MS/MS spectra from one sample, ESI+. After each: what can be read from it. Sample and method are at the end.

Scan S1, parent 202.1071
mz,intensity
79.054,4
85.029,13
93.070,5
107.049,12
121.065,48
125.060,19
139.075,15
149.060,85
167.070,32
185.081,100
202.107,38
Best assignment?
Composition C9H16NO4+; not identified further. It comes off at 149 s.
Peak formulas, by exact mass: 79.054 C6H7+; 85.029 C4H5O2+; 93.070 C7H9+; 107.049 C7H7O+ (loss of C2H9NO3); 121.065 C8H9O+ (loss of CH7NO3); 125.060 C7H9O2+ (loss of C2H7NO2); 139.075 C8H11O2+ (loss of CH5NO2); 149.060 C9H9O2+ (loss of 2 H2O + NH3); 167.070 C9H11O3+ (loss of H2O + NH3); 185.081 C9H13O4+ (loss of NH3); 202.107 C9H16NO4+ precursor

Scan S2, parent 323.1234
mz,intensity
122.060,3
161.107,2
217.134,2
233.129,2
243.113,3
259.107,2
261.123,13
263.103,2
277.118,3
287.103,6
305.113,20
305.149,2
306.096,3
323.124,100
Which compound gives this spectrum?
Composition C15H19N2O6+; not identified further. It comes off at 117 s.
Peak formulas, by exact mass: 122.060 C7H8NO+; 161.107 C10H13N2+; 217.134 C13H17N2O+; 233.129 C13H17N2O2+ (loss of C2H2O4); 243.113 C14H15N2O2+ (loss of CH4O4); 259.107 C14H15N2O3+ (loss of CH2O2 + H2O); 261.123 C14H17N2O3+ (loss of CH2O3); 263.103 C13H15N2O4+ (loss of C2H4O2); 277.118 C14H17N2O4+ (loss of CH2O2); 287.103 C15H15N2O4+ (loss of 2 H2O); 305.113 C15H17N2O5+ (loss of H2O); 306.096 C15H16NO6+ (loss of NH3); 323.124 C15H19N2O6+ precursor

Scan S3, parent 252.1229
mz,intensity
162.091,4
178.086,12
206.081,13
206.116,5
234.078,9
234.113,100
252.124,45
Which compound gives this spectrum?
Likely formula C13H17NO4 ([M+H]+, ion C13H18NO4+). It comes off at 133 s.
Peak formulas, by exact mass: 162.091 C10H12NO+ (loss of C3H6O3); 178.086 C10H12NO2+ (loss of C3H6O2); 206.081 C11H12NO3+ (loss of C2H6O); 234.113 C13H16NO3+ (loss of H2O); 252.124 C13H18NO4+ precursor

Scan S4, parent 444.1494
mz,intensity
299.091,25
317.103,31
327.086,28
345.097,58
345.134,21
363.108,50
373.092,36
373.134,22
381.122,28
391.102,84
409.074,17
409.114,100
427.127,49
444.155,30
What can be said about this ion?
Composition C19H26NO11+; not identified further. It comes off at 131 s.
Peak formulas, by exact mass: 299.091 C17H15O5+; 317.103 C17H17O6+; 327.086 C18H15O6+; 345.097 C18H17O7+ (loss of CH9NO4); 363.108 C18H19O8+ (loss of CH7NO3); 373.092 C19H17O8+ (loss of H9NO3); 391.102 C19H19O9+ (loss of 2 H2O + NH3); 409.114 C19H21O10+ (loss of H2O + NH3)

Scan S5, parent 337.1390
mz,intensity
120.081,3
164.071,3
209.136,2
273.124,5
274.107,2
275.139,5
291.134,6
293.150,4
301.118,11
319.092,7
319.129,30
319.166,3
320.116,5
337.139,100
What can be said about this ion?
Likely formula C16H20N2O6 ([M+H]+, ion C16H21N2O6+). It comes off at 142 s.
Peak formulas, by exact mass: 120.081 C8H10N+; 164.071 C9H10NO2+; 273.124 C15H17N2O3+ (loss of CH2O2 + H2O); 274.107 C15H16NO4+ (loss of CH5NO2); 275.139 C15H19N2O3+ (loss of CH2O3); 291.134 C15H19N2O4+ (loss of CH2O2); 293.150 C15H21N2O4+ (loss of CO2); 301.118 C16H17N2O4+ (loss of 2 H2O); 319.129 C16H19N2O5+ (loss of H2O); 337.139 C16H21N2O6+ precursor

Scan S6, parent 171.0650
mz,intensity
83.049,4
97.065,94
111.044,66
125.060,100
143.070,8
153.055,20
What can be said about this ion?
Composition C8H11O4+; not identified further. It comes off at 143 s.
Peak formulas, by exact mass: 83.049 C5H7O+ (loss of C3H4O3); 97.065 C6H9O+ (loss of C2H2O3); 111.044 C6H7O2+ (loss of C2H4O2); 125.060 C7H9O2+ (loss of CH2O2); 143.070 C7H11O3+ (loss of CO); 153.055 C8H9O3+ (loss of H2O)

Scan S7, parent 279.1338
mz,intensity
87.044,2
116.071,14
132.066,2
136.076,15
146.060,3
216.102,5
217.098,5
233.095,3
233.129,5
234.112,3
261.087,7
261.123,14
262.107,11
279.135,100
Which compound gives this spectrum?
Composition C14H19N2O4+; not identified further. It comes off at 137 s.
Peak formulas, by exact mass: 87.044 C4H7O2+; 116.071 C5H10NO2+; 132.066 C5H10NO3+; 136.076 C8H10NO+; 146.060 C9H8NO+; 216.102 C13H14NO2+ (loss of CH5NO2); 217.098 C12H13N2O2+ (loss of C2H6O2); 233.129 C13H17N2O2+ (loss of CH2O2); 234.112 C13H16NO3+ (loss of CH3NO); 261.123 C14H17N2O3+ (loss of H2O); 262.107 C14H16NO4+ (loss of NH3); 279.135 C14H19N2O4+ precursor

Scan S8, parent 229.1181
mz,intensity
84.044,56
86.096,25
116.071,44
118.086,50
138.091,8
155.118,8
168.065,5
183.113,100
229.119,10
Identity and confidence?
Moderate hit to Pyroglutamylvaline, CC(C)C(NC(=O)C1CCC(=O)N1)C(=O)O; C10H16N2O4 as [M+H]+. The formula is firmer than the structure. It comes off at 147 s.
Peak formulas, by exact mass: 84.044 C4H6NO+; 86.096 C5H12N+; 116.071 C5H10NO2+; 118.086 C5H12NO2+; 138.091 C8H12NO+ (loss of C2H5NO3); 155.118 C8H15N2O+ (loss of C2H2O3); 183.113 C9H15N2O2+ (loss of CH2O2); 229.119 C10H17N2O4+ precursor

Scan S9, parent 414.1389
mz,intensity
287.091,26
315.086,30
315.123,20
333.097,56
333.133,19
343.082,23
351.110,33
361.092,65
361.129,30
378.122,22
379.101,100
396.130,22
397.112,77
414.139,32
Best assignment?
Composition C18H24NO10+; not identified further. It comes off at 123 s.
Peak formulas, by exact mass: 287.091 C16H15O5+; 315.086 C17H15O6+ (loss of CH9NO4); 333.097 C17H17O7+ (loss of CH7NO3); 343.082 C18H15O7+ (loss of H9NO3); 361.092 C18H17O8+ (loss of 2 H2O + NH3); 379.101 C18H19O9+ (loss of H2O + NH3); 396.130 C18H22NO9+ (loss of H2O); 397.112 C18H21O10+ (loss of NH3); 414.139 C18H24NO10+ precursor

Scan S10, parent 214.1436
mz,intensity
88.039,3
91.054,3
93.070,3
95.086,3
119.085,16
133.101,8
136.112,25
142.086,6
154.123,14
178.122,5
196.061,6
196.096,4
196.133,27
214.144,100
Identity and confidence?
Composition C11H20NO3+; not identified further. It comes off at 142 s.
Peak formulas, by exact mass: 88.039 C3H6NO2+; 91.054 C7H7+; 93.070 C7H9+; 95.086 C7H11+; 119.085 C9H11+ (loss of C2H9NO3); 133.101 C10H13+ (loss of CH7NO3); 136.112 C9H14N+ (loss of C2H6O3); 142.086 C7H12NO2+ (loss of C4H8O); 154.123 C9H16NO+ (loss of C2H4O2); 178.122 C11H16NO+ (loss of 2 H2O); 196.133 C11H18NO2+ (loss of H2O); 214.144 C11H20NO3+ precursor

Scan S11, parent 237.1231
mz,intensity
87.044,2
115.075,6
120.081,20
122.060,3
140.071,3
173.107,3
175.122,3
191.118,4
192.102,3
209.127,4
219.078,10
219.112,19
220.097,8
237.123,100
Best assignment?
Composition C12H17N2O3+; not identified further. It comes off at 124 s.
Peak formulas, by exact mass: 87.044 C4H7O2+; 115.075 C6H11O2+; 120.081 C8H10N+; 122.060 C7H8NO+; 140.071 C7H10NO2+ (loss of C5H7NO); 173.107 C11H13N2+ (loss of CH2O2 + H2O); 175.122 C11H15N2+ (loss of CH2O3); 191.118 C11H15N2O+ (loss of CH2O2); 192.102 C11H14NO2+ (loss of CH3NO); 219.112 C12H15N2O2+ (loss of H2O); 220.097 C12H14NO3+ (loss of NH3); 237.123 C12H17N2O3+ precursor

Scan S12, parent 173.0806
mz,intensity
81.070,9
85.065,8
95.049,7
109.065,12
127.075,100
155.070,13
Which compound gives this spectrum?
Likely formula C8H12O4 ([M+H]+, ion C8H13O4+). It comes off at 145 s.
Peak formulas, by exact mass: 81.070 C6H9+ (loss of C2H4O4); 85.065 C5H9O+ (loss of C3H4O3); 95.049 C6H7O+ (loss of C2H6O3); 109.065 C7H9O+ (loss of CH2O2 + H2O); 127.075 C7H11O2+ (loss of CH2O2); 155.070 C8H11O3+ (loss of H2O)

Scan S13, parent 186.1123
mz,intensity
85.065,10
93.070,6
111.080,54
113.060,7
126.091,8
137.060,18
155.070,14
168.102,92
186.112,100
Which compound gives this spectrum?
Composition C9H16NO3+; not identified further. It comes off at 141 s.
Peak formulas, by exact mass: 85.065 C5H9O+; 93.070 C7H9+ (loss of C2H7NO3); 111.080 C7H11O+ (loss of C2H5NO2); 113.060 C6H9O2+ (loss of C3H7NO); 126.091 C7H12NO+ (loss of C2H4O2); 137.060 C8H9O2+ (loss of CH7NO); 155.070 C8H11O3+ (loss of CH5N); 168.102 C9H14NO2+ (loss of H2O); 186.112 C9H16NO3+ precursor

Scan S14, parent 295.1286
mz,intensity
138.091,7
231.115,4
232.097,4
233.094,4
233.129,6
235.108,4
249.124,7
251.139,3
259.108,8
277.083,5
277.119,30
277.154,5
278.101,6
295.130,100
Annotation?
Composition C14H19N2O5+; not identified further. It comes off at 125 s.
Peak formulas, by exact mass: 138.091 C8H12NO+; 232.097 C13H14NO3+ (loss of CH5NO2); 233.129 C13H17N2O2+ (loss of CH2O3); 235.108 C12H15N2O3+ (loss of C2H4O2); 249.124 C13H17N2O3+ (loss of CH2O2); 251.139 C13H19N2O3+ (loss of CO2); 259.108 C14H15N2O3+ (loss of 2 H2O); 277.119 C14H17N2O4+ (loss of H2O); 295.130 C14H19N2O5+ precursor

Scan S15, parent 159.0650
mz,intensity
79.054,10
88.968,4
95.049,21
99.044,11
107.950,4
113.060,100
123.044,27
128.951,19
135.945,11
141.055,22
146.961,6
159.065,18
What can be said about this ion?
Composition C7H11O4+; not identified further. It comes off at 119 s.
Peak formulas, by exact mass: 79.054 C6H7+ (loss of CH4O4); 95.049 C6H7O+ (loss of CH2O2 + H2O); 99.044 C5H7O2+ (loss of C2H4O2); 113.060 C6H9O2+ (loss of CH2O2); 123.044 C7H7O2+ (loss of 2 H2O); 141.055 C7H9O3+ (loss of H2O); 159.065 C7H11O4+ precursor

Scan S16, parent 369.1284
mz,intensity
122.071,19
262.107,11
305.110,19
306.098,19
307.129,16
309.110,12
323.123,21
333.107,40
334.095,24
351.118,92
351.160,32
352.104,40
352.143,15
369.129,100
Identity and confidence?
Composition C16H21N2O8+; not identified further. It comes off at 116 s.
Peak formulas, by exact mass: 262.107 C14H16NO4+; 305.110 C12H19NO8+•; 306.098 C15H16NO6+ (loss of CH5NO2); 307.129 C15H19N2O5+ (loss of CH2O3); 323.123 C15H19N2O6+ (loss of CH2O2); 351.118 C16H19N2O7+ (loss of H2O); 369.129 C16H21N2O8+ precursor

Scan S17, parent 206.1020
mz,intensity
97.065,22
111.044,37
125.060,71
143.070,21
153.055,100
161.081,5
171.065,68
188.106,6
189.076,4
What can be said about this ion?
Likely formula C8H12O5 ([M+NH4]+, ion C8H16NO5+). It comes off at 146 s.
Peak formulas, by exact mass: 97.065 C6H9O+; 111.044 C6H7O2+ (loss of C2H9NO3); 125.060 C7H9O2+ (loss of CH7NO3); 143.070 C7H11O3+ (loss of CH5NO2); 153.055 C8H9O3+ (loss of 2 H2O + NH3); 161.081 C7H13O4+ (loss of CH3NO); 171.065 C8H11O4+ (loss of H2O + NH3); 189.076 C8H13O5+ (loss of NH3)

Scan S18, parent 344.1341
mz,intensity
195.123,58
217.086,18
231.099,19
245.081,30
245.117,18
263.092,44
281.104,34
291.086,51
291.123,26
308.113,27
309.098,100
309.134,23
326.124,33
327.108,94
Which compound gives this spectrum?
Composition C15H22NO8+; not identified further. It comes off at 131 s.
Peak formulas, by exact mass: 217.086 C13H13O3+; 245.081 C14H13O4+ (loss of CH9NO4); 263.092 C14H15O5+ (loss of CH7NO3); 291.086 C15H15O6+ (loss of 2 H2O + NH3); 308.113 C15H18NO6+ (loss of 2 H2O); 309.098 C15H17O7+ (loss of H2O + NH3); 326.124 C15H20NO7+ (loss of H2O); 327.108 C15H19O8+ (loss of NH3)

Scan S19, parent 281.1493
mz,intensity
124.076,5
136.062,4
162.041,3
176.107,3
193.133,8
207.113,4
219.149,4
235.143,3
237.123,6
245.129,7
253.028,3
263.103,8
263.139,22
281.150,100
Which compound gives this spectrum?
Composition C14H21N2O4+; not identified further. It comes off at 145 s.
Peak formulas, by exact mass: 124.076 C7H10NO+; 176.107 C11H14NO+; 193.133 C11H17N2O+ (loss of C3H4O3); 207.113 C11H15N2O2+ (loss of C3H6O2); 219.149 C13H19N2O+ (loss of CH2O3); 237.123 C12H17N2O3+ (loss of C2H4O); 245.129 C14H17N2O2+ (loss of 2 H2O); 263.139 C14H19N2O3+ (loss of H2O); 281.150 C14H21N2O4+ precursor

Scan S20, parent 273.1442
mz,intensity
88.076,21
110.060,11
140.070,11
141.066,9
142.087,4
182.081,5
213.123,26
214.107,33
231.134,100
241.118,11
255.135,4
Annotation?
Composition C12H21N2O5+; not identified further. It comes off at 121 s.
Peak formulas, by exact mass: 88.076 C4H10NO+; 110.060 C6H8NO+; 140.070 C7H10NO2+; 141.066 C6H9N2O2+; 142.087 C7H12NO2+; 182.081 C9H12NO3+ (loss of C3H9NO2); 213.123 C10H17N2O3+ (loss of C2H4O2); 214.107 C10H16NO4+ (loss of C2H5NO); 231.134 C10H19N2O4+ (loss of C2H2O); 241.118 C11H17N2O4+ (loss of CH4O); 255.135 C12H19N2O4+ (loss of H2O)

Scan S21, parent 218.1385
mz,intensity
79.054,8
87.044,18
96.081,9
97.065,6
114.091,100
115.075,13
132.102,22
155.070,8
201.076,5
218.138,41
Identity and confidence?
Composition C10H20NO4+; not identified further. It comes off at 148 s.
Peak formulas, by exact mass: 79.054 C6H7+; 87.044 C4H7O2+; 97.065 C6H9O+; 115.075 C6H11O2+; 155.070 C8H11O3+ (loss of C2H9NO); 218.138 C10H20NO4+ precursor

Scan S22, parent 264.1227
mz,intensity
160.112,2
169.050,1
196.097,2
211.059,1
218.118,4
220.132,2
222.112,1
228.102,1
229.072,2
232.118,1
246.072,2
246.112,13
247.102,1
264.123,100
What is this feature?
Composition C14H18NO4+; not identified further. It comes off at 121 s.
Peak formulas, by exact mass: 160.112 C11H14N+; 169.050 C8H9O4+ (loss of C6H9N); 196.097 C10H14NO3+ (loss of C4H4O); 218.118 C13H16NO2+ (loss of CH2O2); 222.112 C12H16NO3+ (loss of C2H2O); 228.102 C14H14NO2+ (loss of 2 H2O); 246.112 C14H16NO3+ (loss of H2O); 264.123 C14H18NO4+ precursor

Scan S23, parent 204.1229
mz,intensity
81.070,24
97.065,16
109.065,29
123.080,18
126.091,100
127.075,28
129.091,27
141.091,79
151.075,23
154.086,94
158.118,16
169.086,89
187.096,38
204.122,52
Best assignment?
Composition C9H18NO4+; not identified further. It comes off at 138 s.
Peak formulas, by exact mass: 81.070 C6H9+; 97.065 C6H9O+; 109.065 C7H9O+ (loss of C2H9NO3); 127.075 C7H11O2+ (loss of C2H7NO2); 129.091 C7H13O2+ (loss of C2H5NO2); 141.091 C8H13O2+ (loss of CH5NO2); 151.075 C9H11O2+ (loss of 2 H2O + NH3); 154.086 C8H12NO2+ (loss of CH6O2); 158.118 C8H16NO2+ (loss of CH2O2); 169.086 C9H13O3+ (loss of H2O + NH3); 187.096 C9H15O4+ (loss of NH3); 204.122 C9H18NO4+ precursor

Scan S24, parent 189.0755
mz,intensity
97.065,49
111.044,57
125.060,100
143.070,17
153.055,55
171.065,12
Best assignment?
Likely formula C8H12O5 ([M+H]+, ion C8H13O5+). It comes off at 146 s.
Peak formulas, by exact mass: 97.065 C6H9O+ (loss of C2H4O4); 111.044 C6H7O2+ (loss of C2H6O3); 125.060 C7H9O2+ (loss of CH2O2 + H2O); 143.070 C7H11O3+ (loss of CH2O2); 153.055 C8H9O3+ (loss of 2 H2O); 171.065 C8H11O4+ (loss of H2O)

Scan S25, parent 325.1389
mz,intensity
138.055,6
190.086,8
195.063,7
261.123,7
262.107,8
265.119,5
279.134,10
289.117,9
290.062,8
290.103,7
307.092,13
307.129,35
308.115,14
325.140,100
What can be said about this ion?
Composition C15H21N2O6+; not identified further. It comes off at 130 s.
Peak formulas, by exact mass: 138.055 C7H8NO2+; 190.086 C11H12NO2+; 261.123 C14H17N2O3+ (loss of CH2O2 + H2O); 262.107 C14H16NO4+ (loss of CH5NO2); 265.119 C13H17N2O4+ (loss of C2H4O2); 279.134 C14H19N2O4+ (loss of CH2O2); 289.117 C15H17N2O4+ (loss of 2 H2O); 290.103 C15H16NO5+ (loss of H2O + NH3); 307.129 C15H19N2O5+ (loss of H2O); 325.140 C15H21N2O6+ precursor

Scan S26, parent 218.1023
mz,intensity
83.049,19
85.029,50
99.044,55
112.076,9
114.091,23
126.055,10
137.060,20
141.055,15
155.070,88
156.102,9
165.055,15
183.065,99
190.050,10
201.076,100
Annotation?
Composition C9H16NO5+; not identified further. It comes off at 135 s.
Peak formulas, by exact mass: 83.049 C5H7O+; 85.029 C4H5O2+; 99.044 C5H7O2+; 137.060 C8H9O2+ (loss of CH7NO3); 141.055 C7H9O3+ (loss of C2H7NO2); 155.070 C8H11O3+ (loss of CH5NO2); 156.102 C8H14NO2+ (loss of CH2O3); 165.055 C9H9O3+ (loss of 2 H2O + NH3); 183.065 C9H11O4+ (loss of H2O + NH3); 201.076 C9H13O5+ (loss of NH3)

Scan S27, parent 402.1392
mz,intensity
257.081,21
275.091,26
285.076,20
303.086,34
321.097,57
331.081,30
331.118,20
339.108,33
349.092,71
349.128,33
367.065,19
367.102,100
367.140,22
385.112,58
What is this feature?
Likely formula C17H20O10 ([M+NH4]+, ion C17H24NO10+). It comes off at 124 s.
Peak formulas, by exact mass: 257.081 C15H13O4+; 275.091 C15H15O5+; 285.076 C16H13O5+; 303.086 C16H15O6+ (loss of CH9NO4); 321.097 C16H17O7+ (loss of CH7NO3); 331.081 C17H15O7+ (loss of H9NO3); 339.108 C16H19O8+ (loss of CH5NO2); 349.092 C17H17O8+ (loss of 2 H2O + NH3); 367.102 C17H19O9+ (loss of H2O + NH3); 385.112 C17H21O10+ (loss of NH3)

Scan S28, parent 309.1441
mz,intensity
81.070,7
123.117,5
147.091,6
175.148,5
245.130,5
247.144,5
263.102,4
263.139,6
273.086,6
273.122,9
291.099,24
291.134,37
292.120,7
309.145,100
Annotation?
Composition C15H21N2O5+; not identified further. It comes off at 147 s.
Peak formulas, by exact mass: 81.070 C6H9+; 123.117 C9H15+; 147.091 C9H11N2+; 175.148 C13H19+; 247.144 C14H19N2O2+ (loss of CH2O3); 263.102 C13H15N2O4+ (loss of C2H6O); 263.139 C14H19N2O3+ (loss of CH2O2); 273.122 C15H17N2O3+ (loss of 2 H2O); 291.134 C15H19N2O4+ (loss of H2O); 309.145 C15H21N2O5+ precursor

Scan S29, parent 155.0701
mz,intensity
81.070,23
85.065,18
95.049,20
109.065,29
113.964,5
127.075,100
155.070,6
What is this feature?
Composition C8H11O3+; not identified further. It comes off at 145 s.
Peak formulas, by exact mass: 81.070 C6H9+ (loss of C2H2O3); 85.065 C5H9O+ (loss of C3H2O2); 95.049 C6H7O+ (loss of C2H4O2); 109.065 C7H9O+ (loss of CH2O2); 127.075 C7H11O2+ (loss of CO); 155.070 C8H11O3+ precursor

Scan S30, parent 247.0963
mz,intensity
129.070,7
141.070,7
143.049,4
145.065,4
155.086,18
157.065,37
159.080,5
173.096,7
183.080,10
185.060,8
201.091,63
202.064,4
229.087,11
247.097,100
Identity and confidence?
Composition C14H15O4+; not identified further. It comes off at 133 s.
Peak formulas, by exact mass: 129.070 C10H9+; 141.070 C11H9+; 143.049 C10H7O+; 145.065 C10H9O+; 155.086 C12H11+ (loss of C2H4O4); 157.065 C11H9O+ (loss of C3H6O3); 159.080 C11H11O+ (loss of C3H4O3); 173.096 C12H13O+ (loss of C2H2O3); 183.080 C13H11O+ (loss of CH2O2 + H2O); 185.060 C12H9O2+ (loss of C2H6O2); 201.091 C13H13O2+ (loss of CH2O2); 229.087 C14H13O3+ (loss of H2O); 247.097 C14H15O4+ precursor

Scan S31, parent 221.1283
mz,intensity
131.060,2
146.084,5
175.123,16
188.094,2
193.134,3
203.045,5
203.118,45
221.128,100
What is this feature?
Composition C12H17N2O2+; not identified further. It comes off at 148 s.
Peak formulas, by exact mass: 131.060 C8H7N2+ (loss of C4H10O2); 146.084 C9H10N2+•; 175.123 C11H15N2+ (loss of CH2O2); 193.134 C11H17N2O+ (loss of CO); 203.118 C12H15N2O+ (loss of H2O); 221.128 C12H17N2O2+ precursor

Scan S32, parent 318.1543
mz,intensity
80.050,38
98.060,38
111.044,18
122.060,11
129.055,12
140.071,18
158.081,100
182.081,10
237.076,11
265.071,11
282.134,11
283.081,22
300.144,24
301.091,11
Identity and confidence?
Composition C14H24NO7+; not identified further. It comes off at 125 s.
Peak formulas, by exact mass: 80.050 C5H6N+; 98.060 C5H8NO+; 111.044 C6H7O2+; 122.060 C7H8NO+; 129.055 C6H9O3+; 140.071 C7H10NO2+; 158.081 C7H12NO3+; 182.081 C9H12NO3+; 237.076 C12H13O5+ (loss of C2H11NO2); 282.134 C14H20NO5+ (loss of 2 H2O); 300.144 C14H22NO6+ (loss of H2O)

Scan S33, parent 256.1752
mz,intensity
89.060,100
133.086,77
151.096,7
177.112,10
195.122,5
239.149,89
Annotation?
C10H22O6, seen as [M+NH4]+; assigned to pentaethylene glycol, OCCOCCOCCOCCOCCO. It comes off at 147 s.
Peak formulas, by exact mass: 89.060 C4H9O2+; 133.086 C6H13O3+; 151.096 C6H15O4+; 177.112 C8H17O4+ (loss of C2H9NO2); 195.122 C8H19O5+ (loss of C2H7NO); 239.149 C10H23O6+ (loss of NH3)
Chance of each structure for C10H22O6 [M+NH4]+: pentaethylene glycol, OCCOCCOCCOCCOCCO 91%; something else 9%

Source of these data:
Source given for the study: environmental samples
MS platform: Q Exactive
Setting: pier surface seawater
Material: surface seawater dissolved organic matter
Extract: solid phase extraction (PPL)
Dataset: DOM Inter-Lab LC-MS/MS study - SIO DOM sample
